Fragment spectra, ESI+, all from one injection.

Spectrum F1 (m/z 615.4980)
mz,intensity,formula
79.0543,12,C6H7+
81.0700,31,C6H9+
93.0699,27,C7H9+
95.0855,29,C7H11+
105.0699,12,C8H9+
107.0855,12,C8H11+
109.1012,14,C8H13+
119.0853,18,C9H11+
121.1011,14,
615.4947,100,C39H67O5+ precursor
ID: Likely formula C39H66O5 ([M+H]+, ion C39H67O5+). (p = 0.91). It comes off at 11.5 min.

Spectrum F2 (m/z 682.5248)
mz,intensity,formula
79.0544,11,C6H7+
81.0699,23,C6H9+
91.0542,11,C7H7+
93.0698,10,C7H9+
94.0650,17,C6H8N+
95.0854,14,C7H11+
248.2370,100,C17H30N+
262.2525,92,C18H32N+
502.4611,40,C33H60NO2+
504.4747,13,
ID: [M+H]+ of HexCer 33:3;O2, C39H71NO8. (p = 0.93). It comes off at 11.6 min.

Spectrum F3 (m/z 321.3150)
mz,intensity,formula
81.0700,40,C6H9+
83.0856,44,C6H11+
95.0855,44,C7H11+
97.1011,42,C7H13+
109.1011,25,C8H13+
111.1168,15,C8H15+
121.1010,15,
135.1168,15,
303.3044,23,C22H39+ (H2O lost)
321.3148,100,C22H41O+ precursor
ID: Composition C22H41O+; not identified further. Likely class: Fatty Acyls. (p = 1.00). It comes off at 11.6 min.

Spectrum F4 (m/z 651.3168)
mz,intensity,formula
444.2339,6,
459.2125,7,
473.2326,22,
485.2339,11,C32H29N4O+
503.2434,13,
549.2864,10,C34H37N4O3+
559.2698,100,C35H35N4O3+ (C3H8O3 lost)
587.2647,14,C36H35N4O4+ (C2H8O2 lost)
619.2907,81,C37H39N4O5+ (CH4O lost)
651.3167,45,C38H43N4O6+ precursor
ID: Likely formula C38H42N4O6 ([M+H]+, ion C38H43N4O6+). (p = 0.96). It comes off at 11.7 min.

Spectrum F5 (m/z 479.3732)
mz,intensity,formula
71.0858,38,C5H11+
85.1012,34,C6H13+
89.0597,35,
125.0596,26,C7H9O2+
151.0752,34,C9H11O2+
153.0544,100,C8H9O3+
165.0905,30,C10H13O2+
177.0906,17,C11H13O2+
293.2106,12,C18H29O3+
419.3519,54,C27H47O3+ (C2H4O2 lost)
ID: Likely formula C29H50O5 ([M+H]+, ion C29H51O5+). (p = 0.94). It comes off at 11.9 min.

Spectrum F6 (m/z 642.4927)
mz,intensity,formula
81.0700,17,C6H9+
89.0598,13,
95.0854,17,C7H11+
111.0441,15,C6H7O2+
137.0596,100,C8H9O2+
277.1798,56,C17H25O3+
295.1898,24,C17H27O4+
313.2735,41,C19H37O3+
351.2166,18,C20H31O5+
589.4454,79,C36H61O6+ (2 H2O + NH3 lost)
ID: Likely formula C36H64O8 ([M+NH4]+, ion C36H68NO8+). (p = 0.91). It comes off at 11.9 min.

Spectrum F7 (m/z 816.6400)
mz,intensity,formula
71.0858,16,C5H11+
73.0650,11,C4H9O+
85.1012,14,C6H13+
87.0442,10,C4H7O2+
89.0597,100,C4H9O2+
97.1012,8,C7H13+
111.1168,6,C8H15+
117.0910,9,C6H13O2+
133.0857,58,
177.1124,19,C8H17O4+
ID: Likely formula C42H86O13 ([M+NH4]+, ion C42H90NO13+). Likely class: Organooxygen compounds. (p = 0.94). It comes off at 11.7 min.
Chance of each structure for C42H86O13 [M+NH4]+: 0.49 CCCCCCCCCCCCCCCCCCOCCOCCOCCOCCOCCOCCOCCOCCOCCOCCOCCOCCO; 0.51 not listed

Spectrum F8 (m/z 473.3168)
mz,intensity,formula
249.0674,71,C13H14O3P+
305.1296,57,C17H22O3P+
361.1922,100,C21H30O3P+
417.2547,47,C25H38O3P+ (C4H8 lost)
473.3209,9,C29H46O3P+ precursor
ID: Likely formula C29H45O3P ([M+H]+, ion C29H46O3P+). Likely class: Benzene and substituted derivatives. (p = 0.92). It comes off at 11.7 min.
Chance of each structure for C29H45O3P [M+H]+: 0.25 CC(C)(C)c1ccc(OP(C)(=O)Oc2ccc(C(C)(C)C)cc2C(C)(C)C)c(C(C)(C)C)c1; 0.14 bis(2,4-ditert-butylphenyl) methyl phosphite, COP(Oc1ccc(C(C)(C)C)cc1C(C)(C)C)Oc1ccc(C(C)(C)C)cc1C(C)(C)C; 0.11 Cc1cc(C(C)(C)C)c(OP(O)Oc2ccc(C(C)(C)C)cc2C(C)(C)C)c(C(C)(C)C)c1; 0.50 not listed

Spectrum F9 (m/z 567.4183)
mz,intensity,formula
81.0700,49,C6H9+
93.0698,62,C7H9+
105.0697,92,C8H9+
107.0854,60,C8H11+
119.0854,100,C9H11+
121.1011,79,
133.1009,75,
145.1009,88,C11H13+
147.1165,49,
157.1011,61,C12H13+
ID: Composition C40H55O2+; not identified further. Likely class: Prenol lipids. (p = 1.00). It comes off at 11.6 min.

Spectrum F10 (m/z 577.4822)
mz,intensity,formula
79.0544,35,C6H7+
81.0700,82,C6H9+
83.0855,47,C6H11+
93.0699,53,C7H9+
95.0855,74,C7H11+
121.1011,39,
135.1167,39,
265.2523,39,C18H33O+
277.2162,100,C18H29O2+
295.2265,67,C18H31O3+
ID: Ion formula probably C36H65O5+. (p = 0.63). It comes off at 11.9 min.

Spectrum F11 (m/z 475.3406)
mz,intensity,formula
81.0699,21,C6H9+
95.0856,17,C7H11+
119.0854,16,C9H11+
131.0856,17,C10H11+
133.1013,16,
145.1010,21,C11H13+
365.2826,16,C26H37O+
383.2953,26,C26H39O2+ (C3H8O3 lost)
457.3310,22,C29H45O4+ (H2O lost)
475.3390,100,C29H47O5+ precursor
ID: Composition C29H47O5+; not identified further. (p = 0.90). It comes off at 11.7 min.

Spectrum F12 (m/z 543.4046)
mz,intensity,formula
79.0544,70,C6H7+
81.0700,93,C6H9+
91.0541,48,C7H7+
93.0698,71,C7H9+
95.0853,67,C7H11+
119.0853,33,C9H11+
147.1166,44,
165.0908,68,C10H13O2+
207.1378,33,C13H19O2+
543.4041,100,C34H55O5+ precursor
ID: Composition C34H55O5+; not identified further. (p = 0.93). It comes off at 11.6 min.

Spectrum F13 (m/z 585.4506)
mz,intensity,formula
79.0543,50,C6H7+
81.0700,100,C6H9+
93.0698,70,C7H9+
95.0854,90,C7H11+
107.0855,43,C8H11+
109.1011,51,C8H13+
119.0855,45,C9H11+
121.1010,42,
133.1011,48,
135.1165,43,
ID: Composition C37H61O5+; not identified further. (p = 0.96). It comes off at 11.7 min.

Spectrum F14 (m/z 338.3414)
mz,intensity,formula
71.0858,24,C5H11+
81.0699,36,C6H9+
83.0856,61,C6H11+
95.0854,39,C7H11+
97.1011,59,C7H13+
111.1167,23,C8H15+
135.1166,25,
303.3041,29,C22H39+ (H2O + NH3 lost)
321.3149,37,C22H41O+ (NH3 lost)
338.3414,100,C22H44NO+ precursor
ID: Composition C22H44NO+; not identified further. Likely class: Fatty Acyls. (p = 1.00). It comes off at 11.7 min.

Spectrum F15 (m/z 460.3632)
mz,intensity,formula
81.0700,66,C6H9+
83.0857,25,C6H11+
95.0855,66,C7H11+
97.1012,34,C7H13+
109.1012,42,C8H13+
119.0855,100,C9H11+
123.1168,27,
292.1173,26,
323.2946,31,C21H39O2+
348.1808,47,
ID: Likely formula C25H46O6 ([M+NH4]+, ion C25H50NO6+). (p = 1.00). It comes off at 11.9 min.

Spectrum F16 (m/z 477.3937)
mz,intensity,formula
71.0858,18,C5H11+
98.9842,23,
127.0752,34,C7H11O2+
139.0751,100,C8H11O2+
155.0103,21,
183.0416,29,
347.3291,18,
417.3720,19,C28H49O2+ (C2H4O2 lost)
445.3669,28,C29H49O3+ (CH4O lost)
477.3932,60,C30H53O4+ precursor
ID: Composition C30H53O4+; not identified further. (p = 0.98). It comes off at 11.5 min.

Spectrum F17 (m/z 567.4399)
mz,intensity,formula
79.0543,25,C6H7+
81.0700,26,C6H9+
93.0698,32,C7H9+
95.0854,24,C7H11+
105.0698,16,C8H9+
107.0855,14,C8H11+
119.0855,14,C9H11+
121.1011,23,
133.1011,17,
567.4399,100,C37H59O4+ precursor
ID: Composition C37H59O4+; not identified further. (p = 0.99). It comes off at 11.7 min.

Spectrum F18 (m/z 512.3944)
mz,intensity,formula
81.0699,29,C6H9+
83.0856,28,C6H11+
88.0757,30,
95.0856,44,C7H11+
102.0913,25,
109.1012,31,C8H13+
127.0387,25,C6H7O3+
256.2636,100,C16H34NO+
283.2629,99,C18H35O2+
417.3352,40,C27H45O3+ (C2H9NO3 lost)
ID: Ion formula probably C29H54NO6+. (p = 0.89). It comes off at 11.6 min.

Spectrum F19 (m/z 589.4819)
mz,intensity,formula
81.0700,44,C6H9+
93.0699,36,C7H9+
95.0854,52,C7H11+
105.0698,36,C8H9+
119.0853,49,C9H11+
133.1010,38,
147.1168,40,
259.2052,87,C18H27O+
313.2732,100,C19H37O3+
333.2412,42,C21H33O3+
ID: Likely formula C37H64O5 ([M+H]+, ion C37H65O5+). Likely class: Glycerolipids. (p = 0.91). It comes off at 11.6 min.

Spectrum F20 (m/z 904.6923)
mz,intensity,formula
71.0857,25,C5H11+
73.0649,10,C4H9O+
83.0858,6,C6H11+
85.1011,17,C6H13+
87.0439,17,C4H7O2+
89.0596,100,C4H9O2+
97.1012,8,C7H13+
117.0911,7,C6H13O2+
133.0856,49,
177.1119,17,C8H17O4+
ID: Likely formula C46H94O15 ([M+NH4]+, ion C46H98NO15+). (p = 0.93). It comes off at 11.5 min.
Chance of each structure for C46H94O15 [M+NH4]+: 0.49 CCCCCCCCCCCCCCCCCCOCCOCCOCCOCCOCCOCCOCCOCCOCCOCCOCCOCCOCCOCCO; 0.51 not listed

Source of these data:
The study covers: Homo sapiens, Solanum lycopersicum
Instrument: Q Exactive
Preparation in this study: Extraction in 70/30 MeOH/water, Oasis HLB SPE, resuspended with amitriptyline internal standard. UHPLC Kinetex C18 or C18 polar column, water/acetonitrile with formic acid, Q Exactive positive mode, data-dependent MS2.
Study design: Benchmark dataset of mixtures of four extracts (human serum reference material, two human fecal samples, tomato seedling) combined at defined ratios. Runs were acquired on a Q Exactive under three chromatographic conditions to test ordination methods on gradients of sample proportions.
Sample metadata: method: C18-RTshift chromatography, positive mode, Q Exactive; extract: 70/30 methanol/water, SPE; group: mixture percent fecal 1_fecal 2_tomato_serum: 25_0_75_0; material: mixture of extracts
Title: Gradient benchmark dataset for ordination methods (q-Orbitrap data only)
